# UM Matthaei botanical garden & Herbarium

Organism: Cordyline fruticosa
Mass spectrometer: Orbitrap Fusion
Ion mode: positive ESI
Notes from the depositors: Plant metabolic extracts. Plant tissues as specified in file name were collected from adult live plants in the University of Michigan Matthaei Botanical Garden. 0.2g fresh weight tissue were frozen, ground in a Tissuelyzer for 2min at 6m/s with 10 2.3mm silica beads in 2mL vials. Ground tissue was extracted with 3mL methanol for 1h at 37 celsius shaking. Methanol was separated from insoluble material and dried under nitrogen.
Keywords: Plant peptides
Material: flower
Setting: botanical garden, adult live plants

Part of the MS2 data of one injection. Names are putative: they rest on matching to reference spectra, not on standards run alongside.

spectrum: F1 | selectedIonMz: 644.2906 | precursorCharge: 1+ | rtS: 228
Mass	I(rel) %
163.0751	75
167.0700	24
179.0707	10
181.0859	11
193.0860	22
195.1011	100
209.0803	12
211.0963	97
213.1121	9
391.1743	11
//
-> Likely formula C30H42O14 ([M+NH4]+, ion C30H46NO14+).
Peak assignments: 391.1743: C21H27O7+; 213.1121: C11H17O4+; 211.0963: C11H15O4+; 209.0803: C11H13O4+; 195.1011: C11H15O3+; 193.0860: C11H13O3+; 181.0859: C10H13O3+; 179.0707: C10H11O3+; 167.0700: C9H11O3+; 163.0751: C10H11O2+

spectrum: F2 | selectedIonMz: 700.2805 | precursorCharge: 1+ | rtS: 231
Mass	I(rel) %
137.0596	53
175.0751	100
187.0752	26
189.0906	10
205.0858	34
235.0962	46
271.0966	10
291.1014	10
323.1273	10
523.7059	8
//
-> [M+NH4]+, C32H42O16, COc1cc(C2OCC3C(c4ccc(OC5OC(CO)C(O)C(O)C5O)c(OC)c4)OCC23)ccc1OC1OC(CO)C(O)C(O)C1O, Pinoresinol diglucoside [level 2] Regioisomers cannot be ruled out by MS2.
Peak assignments: 323.1273: C20H19O4+; 291.1014: C19H15O3+; 271.0966: C16H15O4+; 235.0962: C13H15O4+; 205.0858: C12H13O3+; 189.0906: C12H13O2+; 187.0752: C12H11O2+; 175.0751: C11H11O2+; 137.0596: C8H9O2+

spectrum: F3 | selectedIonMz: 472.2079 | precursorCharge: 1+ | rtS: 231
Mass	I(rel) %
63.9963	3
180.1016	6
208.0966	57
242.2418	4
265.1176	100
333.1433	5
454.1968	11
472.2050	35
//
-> Composition C24H30N3O7+; not identified further.
Peak assignments: 472.2050: C24H30N3O7+ precursor; 454.1968: C24H28N3O6+; 333.1433: C17H21N2O5+; 265.1176: C13H17N2O4+; 208.0966: C11H14NO3+; 180.1016: C10H14NO2+

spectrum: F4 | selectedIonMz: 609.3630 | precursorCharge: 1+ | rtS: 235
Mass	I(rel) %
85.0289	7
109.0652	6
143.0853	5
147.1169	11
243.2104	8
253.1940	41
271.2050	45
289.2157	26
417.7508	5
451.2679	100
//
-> Likely formula C33H52O10 ([M+H]+, ion C33H53O10+). Likely class: Steroids and steroid derivatives.
Peak assignments: 451.2679: C25H39O7+; 289.2157: C19H29O2+; 271.2050: C19H27O+; 253.1940: C19H25+; 243.2104: C18H27+; 147.1169: C11H15+; 143.0853: C11H11+; 109.0652: C7H9O+; 85.0289: C4H5O2+

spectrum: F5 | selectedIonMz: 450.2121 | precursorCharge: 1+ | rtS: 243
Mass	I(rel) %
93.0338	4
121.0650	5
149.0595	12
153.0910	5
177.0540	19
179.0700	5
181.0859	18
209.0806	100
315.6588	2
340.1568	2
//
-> Likely formula C23H28O8 ([M+NH4]+, ion C23H32NO8+).
Peak assignments: 209.0806: C11H13O4+; 181.0859: C10H13O3+; 179.0700: C10H11O3+; 177.0540: C10H9O3+; 153.0910: C9H13O2+; 149.0595: C9H9O2+; 121.0650: C8H9O+; 93.0338: C6H5O+

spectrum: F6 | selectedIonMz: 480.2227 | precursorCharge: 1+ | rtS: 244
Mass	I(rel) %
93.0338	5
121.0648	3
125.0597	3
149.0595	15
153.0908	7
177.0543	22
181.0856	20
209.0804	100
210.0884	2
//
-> Likely formula C24H30O9 ([M+NH4]+, ion C24H34NO9+).
Peak assignments: 209.0804: C11H13O4+; 181.0856: C10H13O3+; 177.0543: C10H9O3+; 153.0908: C9H13O2+; 149.0595: C9H9O2+; 93.0338: C6H5O+

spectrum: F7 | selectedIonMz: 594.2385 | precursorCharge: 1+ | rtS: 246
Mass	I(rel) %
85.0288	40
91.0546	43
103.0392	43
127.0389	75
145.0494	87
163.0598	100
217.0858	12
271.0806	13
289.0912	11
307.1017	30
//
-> Likely formula C25H36O15 ([M+NH4]+, ion C25H40NO15+).
Peak assignments: 307.1017: C12H19O9+; 289.0912: C12H17O8+; 271.0806: C12H15O7+; 217.0858: C13H13O3+; 163.0598: C6H11O5+; 145.0494: C6H9O4+; 127.0389: C6H7O3+; 103.0392: C4H7O3+; 91.0546: C7H7+; 85.0288: C4H5O2+

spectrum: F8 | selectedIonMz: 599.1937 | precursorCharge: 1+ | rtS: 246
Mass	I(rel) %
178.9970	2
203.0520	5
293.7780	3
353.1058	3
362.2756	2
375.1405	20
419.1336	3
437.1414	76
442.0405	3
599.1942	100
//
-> Likely formula C25H36O15 ([M+Na]+, ion C25H36NaO15+).
Chance of each structure for C25H36O15 [M+Na]+: 0.15 CC(CC(=O)O)(CC(=O)OCC1OC(OCc2ccccc2)C(O)C(O)C1O)OC1OC(CO)C(O)C(O)C1O (in silico); 0.85 not listed
Peak assignments: 599.1942: C25H36NaO15+ precursor; 437.1414: C19H26NaO10+; 375.1405: C18H24NaO7+; 203.0520: C6H12NaO6+

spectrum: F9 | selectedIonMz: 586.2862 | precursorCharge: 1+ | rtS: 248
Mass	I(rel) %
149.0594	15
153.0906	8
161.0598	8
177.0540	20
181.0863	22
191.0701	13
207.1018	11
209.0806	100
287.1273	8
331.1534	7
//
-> Likely formula C28H40O12 ([M+NH4]+, ion C28H44NO12+).
Peak assignments: 331.1534: C19H23O5+; 287.1273: C17H19O4+; 209.0806: C11H13O4+; 207.1018: C12H15O3+; 191.0701: C11H11O3+; 181.0863: C10H13O3+; 177.0540: C10H9O3+; 161.0598: C10H9O2+; 153.0906: C9H13O2+; 149.0594: C9H9O2+

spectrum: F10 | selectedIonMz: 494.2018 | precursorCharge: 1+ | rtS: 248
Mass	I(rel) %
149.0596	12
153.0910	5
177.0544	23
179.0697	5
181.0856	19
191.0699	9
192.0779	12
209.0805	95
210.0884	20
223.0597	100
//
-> Likely formula C24H28O10 ([M+NH4]+, ion C24H32NO10+).
Chance of each structure for C24H28O10 [M+NH4]+: 0.08 COc1cc(C(=O)C(COC(C)=O)Oc2c(OC)cc(C)cc2OC)cc(OC)c1OC(C)=O; 0.04 COc1cc(C(OC(C)=O)C(C)Oc2c(OC)cc(C=CC(=O)O)cc2OC)cc(OC)c1O (in silico); 0.88 not listed
Peak assignments: 223.0597: C11H11O5+; 210.0884: C11H14O4+•; 209.0805: C11H13O4+; 192.0779: C11H12O3+•; 191.0699: C11H11O3+; 181.0856: C10H13O3+; 179.0697: C10H11O3+; 177.0544: C10H9O3+; 153.0910: C9H13O2+; 149.0596: C9H9O2+

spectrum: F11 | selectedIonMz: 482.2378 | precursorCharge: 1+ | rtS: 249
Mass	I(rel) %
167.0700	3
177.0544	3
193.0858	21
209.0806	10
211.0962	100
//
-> Likely formula C24H32O9 ([M+NH4]+, ion C24H36NO9+).
Peak assignments: 211.0962: C11H15O4+; 209.0806: C11H13O4+; 193.0858: C11H13O3+

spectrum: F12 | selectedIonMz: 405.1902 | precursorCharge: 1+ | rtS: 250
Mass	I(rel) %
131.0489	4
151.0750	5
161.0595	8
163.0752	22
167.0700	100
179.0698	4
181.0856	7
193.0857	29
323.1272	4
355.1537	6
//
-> Composition C22H29O7+; not identified further.
Peak assignments: 355.1537: C21H23O5+; 193.0857: C11H13O3+; 181.0856: C10H13O3+; 167.0700: C9H11O3+; 163.0752: C10H11O2+; 161.0595: C10H9O2+; 151.0750: C9H11O2+

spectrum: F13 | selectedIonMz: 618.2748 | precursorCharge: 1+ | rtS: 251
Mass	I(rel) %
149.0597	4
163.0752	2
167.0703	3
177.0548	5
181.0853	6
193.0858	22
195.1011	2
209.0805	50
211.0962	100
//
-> Likely formula C28H40O14 ([M+NH4]+, ion C28H44NO14+).
Chance of each structure for C28H40O14 [M+NH4]+: 0.06 COc1cc(C(OC2OC(CO)C(O)C(O)C2O)C(CO)Oc2c(OC)cc(CCCO)cc2OC)cc(OC)c1O (in silico); 0.04 COc1cc(CCCO)cc(OC)c1OC(CO)C(O)c1cc(OC)c(OC2OC(CO)C(O)C(O)C2O)c(OC)c1 (in silico); 0.03 COc1cc(C(O)C(COC2OC(CO)C(O)C(O)C2O)Oc2c(OC)cc(CCCO)cc2OC)cc(OC)c1O (in silico); 0.87 not listed
Peak assignments: 211.0962: C11H15O4+; 209.0805: C11H13O4+; 193.0858: C11H13O3+; 181.0853: C10H13O3+; 177.0548: C10H9O3+

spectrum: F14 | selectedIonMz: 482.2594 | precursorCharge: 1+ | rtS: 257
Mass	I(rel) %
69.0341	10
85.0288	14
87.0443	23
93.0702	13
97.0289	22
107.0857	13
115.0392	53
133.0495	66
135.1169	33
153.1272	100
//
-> Likely formula C21H36O11 ([M+NH4]+, ion C21H40NO11+).
Chance of each structure for C21H36O11 [M+NH4]+: 0.13 C=CC1(C)CCC(C(C)(C)OC2OC(COC3OCC(O)(CO)C3O)C(O)C(O)C2O)O1; 0.04 CC1(C)C2CCC(O)(COC3OC(COC4OCC(O)(CO)C4O)C(O)C(O)C3O)C1C2; 0.04 CC1(C)OC2(C)CCC1CC2OC1OC(COC2OCC(O)(CO)C2O)C(O)C(O)C1O; 0.04 Linalool oxide D 3-[apiosyl-(1->6)-glucoside], C=CC1(C)CCC(OC2OC(COC3OCC(O)(CO)C3O)C(O)C(O)C2O)C(C)(C)O1; 0.75 not listed
Peak assignments: 153.1272: C10H17O+; 135.1169: C10H15+; 133.0495: C5H9O4+; 115.0392: C5H7O3+; 107.0857: C8H11+; 97.0289: C5H5O2+; 93.0702: C7H9+; 87.0443: C4H7O2+; 85.0288: C4H5O2+; 69.0341: C4H5O+

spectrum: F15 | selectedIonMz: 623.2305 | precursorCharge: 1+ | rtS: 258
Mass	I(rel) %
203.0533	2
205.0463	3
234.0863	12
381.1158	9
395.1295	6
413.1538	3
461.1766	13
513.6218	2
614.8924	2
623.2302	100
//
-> Likely formula C28H40O14 ([M+Na]+, ion C28H40NaO14+). Likely class: Lignan glycosides.
Chance of each structure for C28H40O14 [M+Na]+: 0.16 COc1cc(CCCO)cc(OC)c1OC(CO)C(O)c1cc(OC)c(OC2OC(CO)C(O)C(O)C2O)c(OC)c1 (in silico); 0.84 not listed
Peak assignments: 623.2302: C28H40NaO14+ precursor; 461.1766: C22H30NaO9+; 395.1295: C17H24NaO9+; 234.0863: C11H15NaO4+•; 205.0463: C9H10NaO4+; 203.0533: C6H12NaO6+

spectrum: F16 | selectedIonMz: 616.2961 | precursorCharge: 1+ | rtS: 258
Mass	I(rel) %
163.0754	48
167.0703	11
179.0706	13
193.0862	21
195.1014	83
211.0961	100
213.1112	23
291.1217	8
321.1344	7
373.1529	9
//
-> Likely formula C29H42O13 ([M+NH4]+, ion C29H46NO13+).
Peak assignments: 321.1344: C17H21O6+; 291.1217: C16H19O5+; 213.1112: C11H17O4+; 211.0961: C11H15O4+; 195.1014: C11H15O3+; 193.0862: C11H13O3+; 179.0706: C10H11O3+; 167.0703: C9H11O3+; 163.0754: C10H11O2+

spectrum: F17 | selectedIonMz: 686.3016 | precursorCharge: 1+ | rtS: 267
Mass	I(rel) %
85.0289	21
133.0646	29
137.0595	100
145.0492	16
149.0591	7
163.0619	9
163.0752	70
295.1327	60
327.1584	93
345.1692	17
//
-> Likely formula C32H44O15 ([M+NH4]+, ion C32H48NO15+). Likely class: Lignan glycosides.
Peak assignments: 345.1692: C20H25O5+; 327.1584: C20H23O4+; 295.1327: C19H19O3+; 163.0752: C10H11O2+; 149.0591: C9H9O2+; 145.0492: C6H9O4+; 137.0595: C8H9O2+; 133.0646: C9H9O+; 85.0289: C4H5O2+

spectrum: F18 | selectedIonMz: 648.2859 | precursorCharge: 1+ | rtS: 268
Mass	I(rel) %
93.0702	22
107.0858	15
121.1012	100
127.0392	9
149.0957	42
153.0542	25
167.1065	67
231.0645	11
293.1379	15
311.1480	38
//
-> Likely formula C29H42O15 ([M+NH4]+, ion C29H46NO15+).
Peak assignments: 311.1480: C16H23O6+; 293.1379: C16H21O5+; 231.0645: C13H11O4+; 167.1065: C10H15O2+; 153.0542: C8H9O3+; 149.0957: C10H13O+; 127.0392: C6H7O3+; 121.1012: C9H13+; 107.0858: C8H11+; 93.0702: C7H9+

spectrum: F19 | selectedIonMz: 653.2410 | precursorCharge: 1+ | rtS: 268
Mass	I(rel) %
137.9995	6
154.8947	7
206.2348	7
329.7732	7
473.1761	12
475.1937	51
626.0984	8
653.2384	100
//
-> Likely formula C29H42O15 ([M+Na]+, ion C29H42NaO15+). This ion alone may not settle the call.
Peak assignments: 653.2384: C29H42NaO15+ precursor; 473.1761: C23H30NaO9+

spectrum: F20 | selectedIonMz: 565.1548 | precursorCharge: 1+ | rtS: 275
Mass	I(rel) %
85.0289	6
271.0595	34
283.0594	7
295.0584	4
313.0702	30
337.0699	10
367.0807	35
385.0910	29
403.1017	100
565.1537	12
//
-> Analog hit: Meloside A | O=c1cc(-c2ccc(O)cc2)oc2cc(O)c(C3OC(CO)C(O)C(O)C3OC3OC(CO)C(O)C(O)C3O)c(O)c12 | [M+H]+ | delta -30.0106 | -CH2O. Formula C26H28O14, [M+H]+. The formula is firmer than the structure.
Peak assignments: 565.1537: C26H29O14+ precursor; 403.1017: C20H19O9+; 385.0910: C20H17O8+; 367.0807: C20H15O7+; 337.0699: C19H13O6+; 313.0702: C17H13O6+; 295.0584: C17H11O5+; 283.0594: C16H11O5+; 271.0595: C15H11O5+; 85.0289: C4H5O2+

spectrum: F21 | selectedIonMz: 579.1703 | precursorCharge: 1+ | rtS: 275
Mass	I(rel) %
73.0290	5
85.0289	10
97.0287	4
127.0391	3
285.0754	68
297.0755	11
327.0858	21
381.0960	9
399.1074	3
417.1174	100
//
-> Likely formula C27H30O14 ([M+H]+, ion C27H31O14+).
Peak assignments: 417.1174: C21H21O9+; 381.0960: C21H17O7+; 327.0858: C18H15O6+; 297.0755: C17H13O5+; 285.0754: C16H13O5+; 97.0287: C5H5O2+; 85.0289: C4H5O2+; 73.0290: C3H5O2+

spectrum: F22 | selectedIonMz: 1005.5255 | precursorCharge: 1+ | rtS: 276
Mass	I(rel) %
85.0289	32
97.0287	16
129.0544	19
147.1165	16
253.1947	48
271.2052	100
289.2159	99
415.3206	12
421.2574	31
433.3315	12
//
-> Composition C49H81O21+; not identified further. Likely class: Steroids and steroid derivatives.
Peak assignments: 433.3315: C27H45O4+; 421.2574: C24H37O6+; 415.3206: C27H43O3+; 289.2159: C19H29O2+; 271.2052: C19H27O+; 253.1947: C19H25+; 147.1165: C11H15+; 129.0544: C6H9O3+; 97.0287: C5H5O2+; 85.0289: C4H5O2+

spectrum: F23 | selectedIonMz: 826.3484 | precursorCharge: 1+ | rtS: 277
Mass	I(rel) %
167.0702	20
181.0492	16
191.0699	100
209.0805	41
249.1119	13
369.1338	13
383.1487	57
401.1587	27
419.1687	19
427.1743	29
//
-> Likely formula C39H52O18 ([M+NH4]+, ion C39H56NO18+).
Peak assignments: 427.1743: C24H27O7+; 419.1687: C22H27O8+; 401.1587: C22H25O7+; 383.1487: C22H23O6+; 369.1338: C21H21O6+; 249.1119: C14H17O4+; 209.0805: C11H13O4+; 191.0699: C11H11O3+; 181.0492: C9H9O4+; 167.0702: C9H11O3+

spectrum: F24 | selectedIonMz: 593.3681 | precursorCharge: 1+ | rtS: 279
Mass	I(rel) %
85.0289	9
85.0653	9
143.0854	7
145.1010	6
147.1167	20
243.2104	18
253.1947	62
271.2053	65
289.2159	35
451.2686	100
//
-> Likely formula C33H52O9 ([M+H]+, ion C33H53O9+). Likely class: Steroids and steroid derivatives.
Peak assignments: 451.2686: C25H39O7+; 289.2159: C19H29O2+; 271.2053: C19H27O+; 253.1947: C19H25+; 243.2104: C18H27+; 147.1167: C11H15+; 145.1010: C11H13+; 143.0854: C11H11+; 85.0653: C5H9O+; 85.0289: C4H5O2+

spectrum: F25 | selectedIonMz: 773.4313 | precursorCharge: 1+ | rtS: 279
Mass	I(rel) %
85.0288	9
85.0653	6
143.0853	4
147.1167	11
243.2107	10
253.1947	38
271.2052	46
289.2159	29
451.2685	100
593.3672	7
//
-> Likely formula C39H64O15 ([M+H]+, ion C39H65O15+). Likely class: Steroids and steroid derivatives.
Peak assignments: 593.3672: C33H53O9+; 451.2685: C25H39O7+; 289.2159: C19H29O2+; 271.2052: C19H27O+; 253.1947: C19H25+; 243.2107: C18H27+; 147.1167: C11H15+; 143.0853: C11H11+; 85.0653: C5H9O+; 85.0288: C4H5O2+

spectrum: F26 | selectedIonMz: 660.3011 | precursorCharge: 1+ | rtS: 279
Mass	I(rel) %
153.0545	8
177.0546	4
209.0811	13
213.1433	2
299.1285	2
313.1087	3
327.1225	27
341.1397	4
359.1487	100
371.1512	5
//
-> Likely formula C34H42O12 ([M+NH4]+, ion C34H46NO12+).
Peak assignments: 359.1487: C20H23O6+; 327.1225: C19H19O5+; 209.0811: C11H13O4+; 177.0546: C10H9O3+; 153.0545: C8H9O3+

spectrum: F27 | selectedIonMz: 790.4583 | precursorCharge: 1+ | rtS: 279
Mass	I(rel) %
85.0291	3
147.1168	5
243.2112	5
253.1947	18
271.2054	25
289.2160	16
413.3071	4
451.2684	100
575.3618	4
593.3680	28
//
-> Likely formula C39H64O15 ([M+NH4]+, ion C39H68NO15+). Likely class: Steroids and steroid derivatives.
Peak assignments: 593.3680: C33H53O9+; 575.3618: C26H55O13+; 451.2684: C25H39O7+; 289.2160: C19H29O2+; 271.2054: C19H27O+; 253.1947: C19H25+; 243.2112: C18H27+; 147.1168: C11H15+

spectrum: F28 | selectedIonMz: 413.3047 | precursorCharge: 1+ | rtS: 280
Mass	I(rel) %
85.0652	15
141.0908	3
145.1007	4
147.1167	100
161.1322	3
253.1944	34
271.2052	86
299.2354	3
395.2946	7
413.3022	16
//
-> Composition C27H41O3+; not identified further. Likely class: Steroids and steroid derivatives.
Peak assignments: 413.3022: C27H41O3+ precursor; 395.2946: C27H39O2+; 271.2052: C19H27O+; 253.1944: C19H25+; 147.1167: C11H15+; 145.1007: C11H13+; 85.0652: C5H9O+

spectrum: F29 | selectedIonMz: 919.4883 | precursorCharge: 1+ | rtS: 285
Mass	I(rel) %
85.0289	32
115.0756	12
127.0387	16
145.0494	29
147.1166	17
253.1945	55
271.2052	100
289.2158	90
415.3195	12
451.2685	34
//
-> Composition C45H75O19+; not identified further. Likely class: Steroids and steroid derivatives.
Chance of each structure for C45H74O19 [M+H]+: 0.04 CC(CCC1(O)OC2CC3C4CC=C5CC(OC6OC(CO)C(OC7OC(CO)C(O)C(O)C7O)C(O)C6O)CCC5(C)C4CCC3(C)C2C1C)COC1OC(CO)C(O)C(O)C1O; 0.04 Melongoside O, CC(CCC1(O)OC2CC3C4CC=C5CC(OC6OC(CO)C(O)C(OC7OC(CO)C(O)C(O)C7O)C6O)CCC5(C)C4CCC3(C)C2C1C)COC1OC(CO)C(O)C(O)C1O; 0.03 CC(CCC1(O)OC2CC3C4CC=C5CC(OC6OC(CO)C(O)C(O)C6OC6OC(CO)C(O)C(O)C6O)CCC5(C)C4CCC3(C)C2C1C)COC1OC(CO)C(O)C(O)C1O; 0.89 not listed
Peak assignments: 451.2685: C25H39O7+; 415.3195: C27H43O3+; 289.2158: C19H29O2+; 271.2052: C19H27O+; 253.1945: C19H25+; 147.1166: C11H15+; 145.0494: C6H9O4+; 127.0387: C6H7O3+; 115.0756: C6H11O2+; 85.0289: C4H5O2+

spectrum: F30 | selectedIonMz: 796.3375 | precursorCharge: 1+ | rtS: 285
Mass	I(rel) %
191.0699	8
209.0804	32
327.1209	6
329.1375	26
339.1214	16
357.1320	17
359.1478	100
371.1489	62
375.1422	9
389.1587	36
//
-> Likely formula C38H50O17 ([M+NH4]+, ion C38H54NO17+).
Peak assignments: 389.1587: C21H25O7+; 375.1422: C20H23O7+; 371.1489: C21H23O6+; 359.1478: C20H23O6+; 357.1320: C20H21O6+; 339.1214: C20H19O5+; 329.1375: C19H21O5+; 327.1209: C19H19O5+; 209.0804: C11H13O4+; 191.0699: C11H11O3+

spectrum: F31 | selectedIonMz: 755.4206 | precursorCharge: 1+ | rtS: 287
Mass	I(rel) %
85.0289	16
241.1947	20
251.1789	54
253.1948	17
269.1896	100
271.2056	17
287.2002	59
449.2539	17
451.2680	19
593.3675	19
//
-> Composition C39H63O14+; not identified further. Likely class: Steroids and steroid derivatives.
Peak assignments: 593.3675: C33H53O9+; 451.2680: C25H39O7+; 449.2539: C25H37O7+; 287.2002: C19H27O2+; 271.2056: C19H27O+; 269.1896: C19H25O+; 253.1948: C19H25+; 251.1789: C19H23+; 241.1947: C18H25+; 85.0289: C4H5O2+

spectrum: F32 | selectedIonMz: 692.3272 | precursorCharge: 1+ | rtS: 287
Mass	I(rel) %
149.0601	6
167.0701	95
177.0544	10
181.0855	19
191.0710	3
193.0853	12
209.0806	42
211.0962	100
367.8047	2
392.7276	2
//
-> Likely formula C35H46O13 ([M+NH4]+, ion C35H50NO13+).
Peak assignments: 211.0962: C11H15O4+; 209.0806: C11H13O4+; 193.0853: C11H13O3+; 181.0855: C10H13O3+; 177.0544: C10H9O3+; 167.0701: C9H11O3+; 149.0601: C9H9O2+

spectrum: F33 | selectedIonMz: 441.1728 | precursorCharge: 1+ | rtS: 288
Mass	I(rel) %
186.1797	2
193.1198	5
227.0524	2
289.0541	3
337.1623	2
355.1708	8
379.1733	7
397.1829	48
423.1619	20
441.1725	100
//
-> Likely formula C19H30O10 ([M+Na]+, ion C19H30NaO10+).
Chance of each structure for C19H30O10 [M+Na]+: 0.12 CC(C)C1=CC(OC2OC(COC(=O)CC(=O)O)C(O)C(O)C2O)C(C)(O)CC1; 0.08 C=CC(C)(O)CCC=C(C)COC1OC(COC(=O)CC(=O)O)C(O)C(O)C1O (in silico); 0.80 not listed
Peak assignments: 441.1725: C19H30NaO10+ precursor; 423.1619: C19H28NaO9+; 397.1829: C18H30NaO8+; 379.1733: C18H28NaO7+; 355.1708: C16H28NaO7+; 227.0524: C8H12NaO6+; 193.1198: C10H18NaO2+

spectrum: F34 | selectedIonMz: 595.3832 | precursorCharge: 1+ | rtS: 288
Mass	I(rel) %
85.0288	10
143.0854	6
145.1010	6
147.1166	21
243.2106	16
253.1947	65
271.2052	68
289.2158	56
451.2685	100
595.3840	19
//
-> Composition C33H55O9+; not identified further.
Peak assignments: 595.3840: C33H55O9+ precursor; 451.2685: C25H39O7+; 289.2158: C19H29O2+; 271.2052: C19H27O+; 253.1947: C19H25+; 243.2106: C18H27+; 147.1166: C11H15+; 145.1010: C11H13+; 143.0854: C11H11+; 85.0288: C4H5O2+

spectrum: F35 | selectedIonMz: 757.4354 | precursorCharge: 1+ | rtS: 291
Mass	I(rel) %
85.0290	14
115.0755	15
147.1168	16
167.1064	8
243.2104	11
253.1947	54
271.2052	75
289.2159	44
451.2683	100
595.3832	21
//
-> Likely formula C39H64O14 ([M+H]+, ion C39H65O14+). Likely class: Steroids and steroid derivatives.
Peak assignments: 595.3832: C33H55O9+; 451.2683: C25H39O7+; 289.2159: C19H29O2+; 271.2052: C19H27O+; 253.1947: C19H25+; 243.2104: C18H27+; 167.1064: C10H15O2+; 147.1168: C11H15+; 115.0755: C6H11O2+; 85.0290: C4H5O2+

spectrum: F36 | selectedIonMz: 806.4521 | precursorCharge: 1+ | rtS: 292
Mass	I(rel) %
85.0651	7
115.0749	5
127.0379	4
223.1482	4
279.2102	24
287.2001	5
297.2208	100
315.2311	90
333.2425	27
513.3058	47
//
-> Likely formula C39H64O16 ([M+NH4]+, ion C39H68NO16+). Likely class: Steroids and steroid derivatives.
Peak assignments: 513.3058: C27H45O9+; 333.2425: C21H33O3+; 315.2311: C21H31O2+; 297.2208: C21H29O+; 287.2001: C19H27O2+; 279.2102: C21H27+; 127.0379: C6H7O3+; 115.0749: C6H11O2+; 85.0651: C5H9O+

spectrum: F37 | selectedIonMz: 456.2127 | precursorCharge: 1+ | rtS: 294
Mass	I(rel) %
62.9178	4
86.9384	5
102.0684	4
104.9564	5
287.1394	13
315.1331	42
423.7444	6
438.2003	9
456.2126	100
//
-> Composition C24H30N3O6+; not identified further.
Peak assignments: 456.2126: C24H30N3O6+ precursor; 438.2003: C24H28N3O5+; 315.1331: C17H19N2O4+; 287.1394: C16H19N2O3+

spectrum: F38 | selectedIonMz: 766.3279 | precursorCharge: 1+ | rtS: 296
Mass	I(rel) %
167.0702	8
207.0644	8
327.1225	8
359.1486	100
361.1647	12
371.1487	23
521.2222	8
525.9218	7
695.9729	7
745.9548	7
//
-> Likely formula C37H48O16 ([M+NH4]+, ion C37H52NO16+). Likely class: 2-arylbenzofuran flavonoids.
Peak assignments: 521.2222: C23H37O13+; 371.1487: C21H23O6+; 361.1647: C20H25O6+; 359.1486: C20H23O6+; 327.1225: C19H19O5+; 207.0644: C11H11O4+; 167.0702: C9H11O3+
